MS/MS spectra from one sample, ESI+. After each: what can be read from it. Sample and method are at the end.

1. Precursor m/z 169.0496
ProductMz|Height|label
81.0337|6|C5H5O+ loss of C3H4O3
81.0701|6|C6H9+ loss of C2O4
109.0285|30|C6H5O2+ loss of C2H4O2
109.0649|11|
111.0077|5|C5H3O3+ loss of C3H6O
111.0441|14|C6H7O2+ loss of C2H2O2
123.0805|7|
125.0597|4|C7H9O2+ loss of CO2
126.0312|22|C6H6O3+•
141.0546|100|C7H9O3+ loss of CO
151.0392|6|C8H7O3+ loss of H2O
151.0753|3|
154.0262|8|
169.0496|63|C8H9O4+ precursor
ID: Ion formula C8H9O4+; adduct and structure open. It comes off at 112 s.

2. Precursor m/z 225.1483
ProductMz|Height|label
95.0491|93|C6H7O+
99.0442|68|C5H7O2+
109.0649|46|C7H9O+
111.0803|36|C7H11O+
119.0856|35|C9H11+
123.0805|41|
125.0598|47|C7H9O2+
139.0752|34|C8H11O2+ loss of C5H10O
149.0960|69|C10H13O+ loss of C3H8O2
165.0912|40|C10H13O2+ loss of C3H8O
167.0702|40|C9H11O3+ loss of C4H10
207.1008|52|
207.1379|100|C13H19O2+ loss of H2O
225.1485|42|C13H21O3+ precursor
ID: C13H21O3+; most likely C13H20O3 as [M+H]+. No structure assigned. It comes off at 118 s.

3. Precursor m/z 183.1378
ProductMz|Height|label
81.0701|40|C6H9+
93.0700|38|C7H9+ loss of C4H10O2
95.0492|24|C6H7O+ loss of C5H12O
95.0856|32|C7H11+ loss of C4H8O2
97.0649|100|C6H9O+ loss of C5H10O
99.0441|70|C5H7O2+ loss of C6H12
99.0805|72|C6H11O+ loss of C5H8O
111.0806|24|C7H11O+ loss of C4H8O
123.0805|32|
137.0961|24|C9H13O+ loss of C2H6O
137.1325|27|C10H17+ loss of CH2O2
165.0910|29|
165.1275|26|C11H17O+ loss of H2O
183.1377|83|C11H19O2+ precursor
ID: Ion formula C11H19O2+; adduct and structure open. It comes off at 135 s.

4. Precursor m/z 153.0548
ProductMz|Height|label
79.0545|8|C6H7+ loss of C2H2O3
93.0700|16|
95.0128|8|C5H3O2+ loss of C3H6O
95.0493|18|C6H7O+ loss of C2H2O2
107.0494|4|C7H7O+ loss of CH2O2
107.0856|21|
109.0650|7|C7H9O+ loss of CO2
110.0363|38|C6H6O2+•
111.0442|9|C6H7O2+ loss of C2H2O
111.0806|15|
125.0598|100|C7H9O2+ loss of CO
125.0960|6|
135.0804|13|
153.0548|58|C8H9O3+ precursor
ID: Ion formula C8H9O3+; adduct and structure open. May be an in-source fragment. It comes off at 115 s.

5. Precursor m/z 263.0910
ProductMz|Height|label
81.0337|58|C5H5O+
161.0962|6|C11H13O+
181.0858|8|C10H13O3+ loss of C4H2O2
203.0699|8|C12H11O3+ loss of C2H4O2
204.0781|12|C12H12O3+•
205.0498|11|C11H9O4+ loss of C3H6O
219.0655|9|C12H11O4+ loss of C2H4O
220.0731|19|C12H12O4+•
232.0733|9|C13H12O4+•
233.0447|10|C12H9O5+ loss of C2H6
234.0880|6|
235.0971|15|C13H15O4+ loss of CO
248.0683|11|C13H12O5+•
263.0913|100|C14H15O5+ precursor
ID: Ion formula C14H15O5+; adduct and structure open. It comes off at 131 s.

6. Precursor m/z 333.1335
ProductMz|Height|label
105.0697|6|C8H9+
121.0647|13|C8H9O+
137.0598|74|C8H9O2+
167.0704|100|C9H11O3+
181.0656|6|C13H9O+
181.0859|14|C10H13O3+
183.0810|6|C13H11O+
193.0861|7|C11H13O3+
213.0906|9|C14H13O2+
241.0864|10|C15H13O3+ loss of C3H8O3
273.1129|9|C16H17O4+ loss of C2H4O2
288.0982|5|
301.1066|16|C17H17O5+ loss of CH4O
318.1087|7|
ID: Ion formula C18H21O6+; adduct and structure open. It comes off at 127 s.

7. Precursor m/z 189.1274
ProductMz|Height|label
105.0699|5|C8H9+ loss of C5H8O
119.0856|9|C9H11+ loss of C4H6O
131.0857|5|C10H11+ loss of C3H6O
133.1013|4|C10H13+ loss of C3H4O
143.0856|6|C11H11+ loss of C2H6O
145.1013|14|C11H13+ loss of C2H4O
147.0804|7|C10H11O+ loss of C3H6
147.1168|19|C11H15+ loss of C2H2O
156.0935|21|C12H12+•
159.1170|10|C12H15+ loss of CH2O
161.0963|5|C11H13O+ loss of C2H4
171.1169|50|C13H15+ loss of H2O
174.1039|6|C12H14O+•
189.1274|100|C13H17O+ precursor
ID: Ion formula C13H17O+; adduct and structure open. It comes off at 136 s.

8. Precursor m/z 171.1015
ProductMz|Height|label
79.0544|5|C6H7+ loss of C3H8O3
81.0701|9|C6H9+ loss of C3H6O3
83.0492|6|C5H7O+ loss of C4H8O2
83.0855|6|C6H11+ loss of C3H4O3
85.0651|8|C5H9O+ loss of C4H6O2
95.0492|11|C6H7O+ loss of C3H8O2
97.1011|13|C7H13+ loss of C2H2O3
107.0856|46|C8H11+ loss of CH2O2 + H2O
111.0440|10|C6H7O2+ loss of C3H8O
125.0961|52|
139.0393|5|
143.1067|100|C8H15O2+ loss of CO
153.0910|38|C9H13O2+ loss of H2O
171.1019|45|C9H15O3+ precursor
ID: Ion formula C9H15O3+; adduct and structure open. It comes off at 133 s.

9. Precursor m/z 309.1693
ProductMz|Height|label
105.0700|46|C8H9+
109.0649|34|C7H9O+
119.0855|44|C9H11+
147.0804|29|C10H11O+
157.1014|38|C12H13+
159.1169|32|C12H15+
161.0960|46|C11H13O+
173.0962|39|C12H13O+
175.0755|100|C11H11O2+
175.1117|66|C12H15O+
187.1116|40|C13H15O+
201.1273|28|C14H17O+
203.1067|90|C13H15O2+
247.1331|54|C15H19O3+ loss of C2H6O2
ID: C17H25O5+; most likely C17H24O5 as [M+H]+. No structure assigned. It comes off at 135 s.

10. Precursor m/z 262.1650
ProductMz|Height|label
81.0701|6|C6H9+
98.0963|14|
101.0597|8|C5H9O2+
103.0393|7|C4H7O3+
104.0706|15|
167.1069|16|C10H15O2+ loss of C2H9NO3
172.1332|100|C9H18NO2+ loss of C3H6O3
179.1066|8|C11H15O2+ loss of CH9NO3
197.1172|10|C11H17O3+ loss of CH7NO2
209.1174|28|C12H17O3+ loss of 2 H2O + NH3
227.1286|10|C12H19O4+ loss of H2O + NH3
239.0576|7|
245.1382|22|C12H21O5+ loss of NH3
247.2863|6|
ID: Tentative composition C12H24NO5+. It comes off at 125 s.

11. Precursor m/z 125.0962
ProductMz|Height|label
79.0545|25|C6H7+ loss of C2H6O
81.0701|18|C6H9+ loss of C2H4O
82.0416|4|
83.0493|36|C5H7O+ loss of C3H6
91.0543|5|C7H7+ loss of CH6O
95.0128|13|
97.0285|4|
97.0648|29|C6H9O+ loss of C2H4
97.1012|3|C7H13+ loss of CO
105.0698|5|
107.0856|53|C8H11+ loss of H2O
110.0363|27|
111.0441|4|
125.0961|100|
ID: Ion formula C8H13O+; adduct and structure open. Class: Organooxygen compounds. It comes off at 117 s.

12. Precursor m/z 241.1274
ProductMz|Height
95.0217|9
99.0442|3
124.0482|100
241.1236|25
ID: Unassigned. It comes off at 120 s.

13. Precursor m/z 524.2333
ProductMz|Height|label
85.0285|8|C4H5O2+
88.9873|5|C2HO4+
101.8727|4|
107.0492|7|C7H7O+
115.0389|8|C5H7O3+
153.0548|9|C8H9O3+
163.0756|19|C10H11O2+
167.0704|21|C9H11O3+
185.0811|31|C9H13O4+
195.1015|100|C11H15O3+
209.0812|6|C11H13O4+
ID: C22H38NO13+; most likely C22H34O13 as [M+NH4]+. No structure assigned. It comes off at 132 s.

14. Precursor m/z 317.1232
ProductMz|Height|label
167.0703|33|C9H11O3+
170.0573|12|C8H10O4+•
178.0624|27|C10H10O3+•
181.0856|12|C10H13O3+
182.0573|47|C9H10O4+•
185.0810|19|C9H13O4+
194.0573|100|C10H10O4+•
197.0807|76|C10H13O4+
209.0807|50|C11H13O4+
221.0812|13|C12H13O4+ loss of C2H8O4
235.0964|16|C13H15O4+ loss of CH6O4
251.0912|14|C13H15O5+ loss of CH6O3
263.0916|30|C14H15O5+ loss of 3 H2O
281.1022|17|C14H17O6+ loss of 2 H2O
ID: C14H21O8+; most likely C14H20O8 as [M+H]+. No structure assigned. It comes off at 130 s.

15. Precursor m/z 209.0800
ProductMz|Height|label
109.0649|7|C7H9O+
136.0518|5|
149.0961|12|
151.0755|16|C9H11O2+ loss of C2H2O2
163.0392|9|C9H7O3+ loss of C2H6O
163.1116|7|
166.0625|38|C9H10O3+•
167.1068|9|
178.0625|100|C10H10O3+•
179.0339|19|C9H7O4+ loss of C2H6
181.0858|26|C10H13O3+ loss of CO
191.1063|6|
194.0574|60|C10H10O4+•
209.0800|78|C11H13O4+ precursor
ID: Ion formula C11H13O4+; adduct and structure open. It comes off at 128 s.

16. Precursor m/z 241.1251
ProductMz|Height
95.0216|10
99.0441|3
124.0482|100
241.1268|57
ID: No annotation. It comes off at 118 s.

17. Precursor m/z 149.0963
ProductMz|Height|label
79.0544|7|C6H7+ loss of C4H6O
91.0543|34|C7H7+ loss of C3H6O
93.0699|24|C7H9+ loss of C3H4O
95.0492|7|C6H7O+ loss of C4H6
105.0336|50|C7H5O+ loss of C3H8
105.0699|11|C8H9+ loss of C2H4O
107.0855|40|C8H11+ loss of C2H2O
116.0620|7|
121.0285|19|
121.0648|13|C8H9O+ loss of C2H4
121.1013|14|C9H13+ loss of CO
129.0698|9|
131.0855|100|C10H11+ loss of H2O
149.0962|98|C10H13O+ precursor
ID: Ion formula C10H13O+; adduct and structure open. It comes off at 117 s.

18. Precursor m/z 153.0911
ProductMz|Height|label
79.0544|10|C6H7+ loss of C3H6O2
93.0699|15|C7H9+ loss of C2H4O2
95.0128|9|C5H3O2+ loss of C4H10
95.0492|88|C6H7O+ loss of C3H6O
107.0491|5|C7H7O+ loss of C2H6O
107.0856|15|C8H11+ loss of CH2O2
109.0647|7|C7H9O+ loss of C2H4O
110.0363|41|C6H6O2+•
111.0441|9|C6H7O2+ loss of C3H6
111.0804|15|C7H11O+ loss of C2H2O
125.0597|100|C7H9O2+ loss of C2H4
125.0960|6|
135.0805|10|C9H11O+ loss of H2O
153.0910|22|C9H13O2+ precursor
ID: Ion formula C9H13O2+; adduct and structure open. It comes off at 118 s.

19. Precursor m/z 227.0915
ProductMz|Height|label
109.0648|10|C7H9O+
135.0440|8|C8H7O2+ loss of C3H8O3
139.0754|22|C8H11O2+ loss of C3H4O3
152.0467|10|
155.0702|7|C8H11O3+ loss of C3H4O2
163.0390|11|C9H7O3+ loss of C2H8O2
166.0625|27|C9H10O3+•
167.0703|100|C9H11O3+ loss of C2H4O2
167.1067|9|
178.0625|72|C10H10O3+•
181.0859|19|C10H13O3+ loss of CH2O2
195.0652|20|C10H11O4+ loss of CH4O
209.0809|37|C11H13O4+ loss of H2O
227.0914|21|C11H15O5+ precursor
ID: Ion formula C11H15O5+; adduct and structure open. It comes off at 128 s.

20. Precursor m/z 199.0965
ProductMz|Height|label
93.0700|12|C7H9+
95.0492|100|C6H7O+
97.0647|11|C6H9O+
99.0442|35|C5H7O2+
107.0857|10|C8H11+ loss of C2H4O4
109.0648|8|C7H9O+ loss of C3H6O3
111.0806|13|C7H11O+ loss of C3H4O3
135.0805|32|C9H11O+ loss of CH2O2 + H2O
139.0755|14|C8H11O2+ loss of C2H4O2
140.0468|19|C7H8O3+•
153.0911|15|C9H13O2+ loss of CH2O2
163.0755|27|C10H11O2+ loss of 2 H2O
181.0862|39|C10H13O3+ loss of H2O
199.0965|18|C10H15O4+ precursor
ID: C10H15O4+; most likely C10H14O4 as [M+H]+. No structure assigned. It comes off at 121 s.

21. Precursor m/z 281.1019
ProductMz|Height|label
81.0337|77|C5H5O+
191.0703|34|C11H11O3+ loss of C3H6O3
192.0778|18|C11H12O3+•
204.0781|37|C12H12O3+•
205.0498|18|C11H9O4+ loss of C3H8O2
209.0807|19|C11H13O4+ loss of C3H4O2
219.0654|26|C12H11O4+ loss of C2H6O2
220.0734|25|C12H12O4+•
221.0810|79|C12H13O4+ loss of C2H4O2
223.0957|19|C12H15O4+ loss of C2H2O2
234.0887|21|C13H14O4+•
235.0964|33|C13H15O4+ loss of CH2O2
263.0916|100|C14H15O5+ loss of H2O
281.1017|31|C14H17O6+ precursor
ID: Ion formula C14H17O6+; adduct and structure open. It comes off at 128 s.

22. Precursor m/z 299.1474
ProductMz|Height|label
99.0437|3|C5H7O2+
102.0799|1|
103.0393|1|C4H7O3+
116.8901|1|
153.0544|1|C8H9O3+
161.1934|1|
241.1046|8|C10H18NaO5+ loss of C3H6O
251.1249|12|C12H20NaO4+ loss of CH4O2
257.0256|1|
269.1354|1|C12H22NaO5+ loss of CH2O
280.8712|1|
281.1361|22|C13H22NaO5+ loss of H2O
293.1900|1|
299.1464|100|C13H24NaO6+ precursor
ID: C13H24NaO6+; most likely C13H24O6 as [M+Na]+. No structure assigned. It comes off at 114 s.

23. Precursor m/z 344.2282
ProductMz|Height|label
87.0442|4|
89.0598|100|C4H9O2+ (*CCOCCO)
133.0859|56|C6H13O3+ (*CCOCCOCCO)
177.1122|13|C8H17O4+ (*CCOCCOCCOCCO)
327.2014|33|C14H31O8+ loss of NH3
ID: C14H30O8, seen as [M+NH4]+; assigned to heptaethylene glycol, OCCOCCOCCOCCOCCOCCOCCO. Class: Organooxygen compounds. It comes off at 134 s.
Ranked candidates for C14H30O8 [M+NH4]+: heptaethylene glycol, OCCOCCOCCOCCOCCOCCOCCO (0.96); something else (0.04)

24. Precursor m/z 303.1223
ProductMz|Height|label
107.0492|7|C7H7O+
122.0372|4|
131.0493|5|C9H7O+
137.0598|100|C8H9O2+
149.0598|6|C9H9O2+
151.0757|10|C9H11O2+
155.0862|5|C12H11+
165.0697|9|C13H9+
167.0704|11|C9H11O3+
183.0805|8|C13H11O+
211.0758|12|C14H11O2+ loss of C3H8O3
215.1069|4|
271.0970|15|C16H15O4+ loss of CH4O
288.0981|4|
ID: Ion formula C17H19O5+; adduct and structure open. It comes off at 111 s.

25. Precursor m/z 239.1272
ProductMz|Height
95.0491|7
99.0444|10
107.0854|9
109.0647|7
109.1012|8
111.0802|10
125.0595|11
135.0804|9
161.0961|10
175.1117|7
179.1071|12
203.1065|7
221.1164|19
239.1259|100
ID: Unknown. It comes off at 129 s.

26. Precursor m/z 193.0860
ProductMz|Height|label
91.0544|14|C7H7+
93.0700|13|C7H9+
105.0700|83|C8H9+ loss of C3H4O3
107.0855|15|C8H11+ loss of C3H2O3
115.0544|15|C9H7+ loss of C2H6O3
119.0852|13|C9H11+ loss of C2H2O3
133.0649|85|C9H9O+ loss of C2H4O2
133.1012|34|
135.0805|69|C9H11O+ loss of C2H2O2
147.0807|21|C10H11O+ loss of CH2O2
151.1122|14|
161.0599|100|C10H9O2+ loss of CH4O
175.1118|16|
193.0858|80|C11H13O3+ precursor
ID: Ion formula C11H13O3+; adduct and structure open. It comes off at 124 s.

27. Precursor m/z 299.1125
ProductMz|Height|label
182.0572|32|C9H10O4+•
192.0781|100|C11H12O3+•
194.0574|58|C10H10O4+•
195.1016|24|C11H15O3+
197.0808|52|C10H13O4+
208.0732|39|C11H12O4+•
209.0810|20|C11H13O4+ loss of C3H6O3
220.0729|42|C12H12O4+•
223.0966|40|C12H15O4+ loss of C2H4O3
235.0967|54|C13H15O4+ loss of CH2O2 + H2O
236.0681|43|C12H12O5+•
251.0914|78|C13H15O5+ loss of CH4O2
263.0913|22|C14H15O5+ loss of 2 H2O
281.1357|25|
ID: Ion formula C14H19O7+; adduct and structure open. It comes off at 129 s.

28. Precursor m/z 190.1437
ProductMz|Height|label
88.0395|23|C3H6NO2+
93.0699|4|
95.0856|36|C7H11+ loss of C2H9NO3
109.1012|8|C8H13+ loss of CH7NO3
112.1121|71|C7H14N+ loss of C2H6O3
119.0855|3|
126.1278|11|C8H16N+ loss of CH2O2 + H2O
130.1227|100|C7H16NO+ loss of C2H4O2
137.0961|8|C9H13O+ loss of 2 H2O + NH3
154.1226|11|C9H16NO+ loss of 2 H2O
155.1073|5|C9H15O2+ loss of H2O + NH3
172.1332|41|C9H18NO2+ loss of H2O
190.1440|22|C9H20NO3+ precursor
ID: C9H20NO3+; most likely C9H19NO3 as [M+H]+. No structure assigned. Class: Carboxylic acids and derivatives. It comes off at 111 s.
Ranked candidates for C9H19NO3 [M+H]+: CCCCCC(O)C(N)CC(=O)O (in silico) (0.19); CCCCC(O)CC(N)CC(=O)O (in silico) (0.03); something else (0.78)

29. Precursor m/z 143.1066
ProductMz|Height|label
79.0544|11|C6H7+ loss of C2H8O2
81.0700|14|C6H9+ loss of C2H6O2
83.0492|19|C5H7O+ loss of C3H8O
83.0859|23|C6H11+ loss of C2H4O2
85.0649|86|C5H9O+ loss of C3H6O
97.0648|16|C6H9O+ loss of C2H6O
97.1013|45|C7H13+ loss of CH2O2
99.0443|26|C5H7O2+ loss of C3H8
101.0789|5|
107.0856|100|C8H11+ loss of 2 H2O
120.0236|17|
125.0961|65|
128.0624|7|
143.1068|39|C8H15O2+ precursor
ID: C8H15O2+; most likely C8H14O2 as [M+H]+. No structure assigned. It comes off at 114 s.

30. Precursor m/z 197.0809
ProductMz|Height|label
109.0648|4|
125.0598|10|C7H9O2+ loss of C3H4O2
137.0601|3|
137.0961|7|
151.0391|38|C8H7O3+ loss of C2H6O
152.0469|8|
179.0706|13|C10H11O3+ loss of H2O
179.1063|5|
182.0575|100|C9H10O4+•
197.0809|29|C10H13O4+ precursor
ID: Ion formula C10H13O4+; adduct and structure open. It comes off at 129 s.

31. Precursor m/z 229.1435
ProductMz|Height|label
93.0700|35|C7H9+
95.0491|72|C6H7O+
97.0646|13|C6H9O+
99.0442|100|C5H7O2+
109.0647|13|C7H9O+
111.0804|15|C7H11O+
123.0806|27|
135.0806|12|C9H11O+ loss of C3H10O3
139.0753|25|C8H11O2+ loss of C4H10O2
157.0840|16|
167.0703|21|C9H11O3+ loss of C3H10O
169.1220|15|C10H17O2+ loss of C2H4O2
183.1019|12|C10H15O3+ loss of C2H6O
211.0956|21|
ID: C12H21O4+; most likely C12H20O4 as [M+H]+. No structure assigned. It comes off at 137 s.

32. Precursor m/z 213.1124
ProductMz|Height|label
103.0543|4|
107.0492|44|C7H7O+
135.0804|15|C9H11O+ loss of C2H6O3
163.0755|28|C10H11O2+ loss of CH6O2
167.0703|100|C9H11O3+ loss of C2H6O
195.1016|14|C11H15O3+ loss of H2O
ID: Ion formula C11H17O4+; adduct and structure open. Class: Phenols. It comes off at 126 s.

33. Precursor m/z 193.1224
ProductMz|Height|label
79.0544|3|
91.0543|5|C7H7+
93.0699|13|C7H9+
99.0440|3|
105.0699|7|C8H9+ loss of C4H8O2
107.0855|12|C8H11+ loss of C4H6O2
109.0648|3|
117.0698|4|
123.0804|4|
133.1012|20|C10H13+ loss of C2H4O2
135.0804|100|C9H11O+ loss of C3H6O
151.1117|5|C10H15O+ loss of C2H2O
175.1117|11|C12H15O+ loss of H2O
193.1222|13|C12H17O2+ precursor
ID: Ion formula C12H17O2+; adduct and structure open. It comes off at 130 s.

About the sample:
Organism listed for the study: Homo sapiens
MS platform: Q Exactive
Preparation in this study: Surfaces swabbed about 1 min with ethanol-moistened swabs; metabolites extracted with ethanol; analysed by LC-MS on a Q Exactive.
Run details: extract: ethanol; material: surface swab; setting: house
Project: Homechem LCMS data
Keywords: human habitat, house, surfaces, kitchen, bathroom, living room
